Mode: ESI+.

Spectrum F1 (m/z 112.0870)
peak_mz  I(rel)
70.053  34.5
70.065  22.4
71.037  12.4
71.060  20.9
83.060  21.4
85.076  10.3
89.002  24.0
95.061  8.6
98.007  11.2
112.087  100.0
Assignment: Ion formula C5H10N3+; adduct and structure open. Retention 540 s.
Fragment ions: 112.087: C5H10N3+ precursor; 95.061: C5H7N2+ (loss of NH3); 85.076: C4H9N2+ (loss of HCN); 83.060: C4H7N2+ (loss of CH3N); 71.060: C3H7N2+ (loss of C2H3N); 70.065: C4H8N+ (loss of CH2N2)

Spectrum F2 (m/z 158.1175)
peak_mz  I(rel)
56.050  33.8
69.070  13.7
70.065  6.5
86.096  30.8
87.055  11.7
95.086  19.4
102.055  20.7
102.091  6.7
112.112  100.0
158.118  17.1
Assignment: C8H16NO2+; most likely C8H15NO2 as [M+H]+. No structure assigned. Retention 540 s.
Structure candidates for C8H15NO2 [M+H]+, most likely first: 2-(ethenylamino)-4-methylpentanoic acid, C=CNC(CC(C)C)C(=O)O 13%; 2-methyl-4-(2-methylpropyl)-1,3-oxazolidin-5-one, CC(C)CC1NC(C)OC1=O 4%; other 83%
Fragment ions: 158.118: C8H16NO2+ precursor; 112.112: C7H14N+ (loss of CH2O2); 102.091: C5H12NO+ (loss of C3H4O); 102.055: C4H8NO2+ (loss of C4H8); 95.086: C7H11+ (loss of CH5NO2); 86.096: C5H12N+ (loss of C3H4O2); 70.065: C4H8N+ (loss of C4H8O2); 69.070: C5H9+ (loss of C3H7NO2); 56.050: C3H6N+ (loss of C5H10O2)

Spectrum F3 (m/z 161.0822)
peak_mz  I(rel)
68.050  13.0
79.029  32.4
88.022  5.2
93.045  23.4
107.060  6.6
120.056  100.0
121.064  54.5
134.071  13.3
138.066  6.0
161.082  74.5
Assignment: Ion formula C8H9N4+; adduct and structure open. Retention 541 s.
Fragment ions: 161.082: C8H9N4+ precursor; 134.071: C7H8N3+ (loss of HCN); 121.064: C6H7N3+•; 120.056: C6H6N3+ (loss of C2H3N); 107.060: C6H7N2+ (loss of C2H2N2); 93.045: C5H5N2+ (loss of C3H4N2); 79.029: C4H3N2+ (loss of C4H6N2); 68.050: C4H6N+ (loss of C4H3N3)

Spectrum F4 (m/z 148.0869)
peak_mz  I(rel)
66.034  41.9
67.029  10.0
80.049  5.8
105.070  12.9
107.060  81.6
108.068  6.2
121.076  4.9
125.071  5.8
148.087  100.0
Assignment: Ion formula C8H10N3+; adduct and structure open. Retention 541 s.
Fragment ions: 148.087: C8H10N3+ precursor; 121.076: C7H9N2+ (loss of HCN); 107.060: C6H7N2+ (loss of C2H3N); 80.049: C5H6N+ (loss of C3H4N2); 67.029: C3H3N2+ (loss of C5H7N); 66.034: C4H4N+ (loss of C4H6N2)

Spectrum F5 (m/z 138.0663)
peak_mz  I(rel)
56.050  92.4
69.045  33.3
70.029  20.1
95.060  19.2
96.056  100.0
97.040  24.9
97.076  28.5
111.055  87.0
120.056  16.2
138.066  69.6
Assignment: Ion formula C6H8N3O+; adduct and structure open. Retention 541 s.
Fragment ions: 138.066: C6H8N3O+ precursor; 120.056: C6H6N3+ (loss of H2O); 111.055: C5H7N2O+ (loss of HCN); 97.040: C4H5N2O+ (loss of C2H3N); 96.056: C4H6N3+ (loss of C2H2O); 95.060: C5H7N2+ (loss of HNCO); 70.029: C3H4NO+ (loss of C3H4N2); 69.045: C3H5N2+ (loss of C3H3NO); 56.050: C3H6N+ (loss of C3H2N2O)

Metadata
Instrument: Q Exactive
Sample: run type: blank
Data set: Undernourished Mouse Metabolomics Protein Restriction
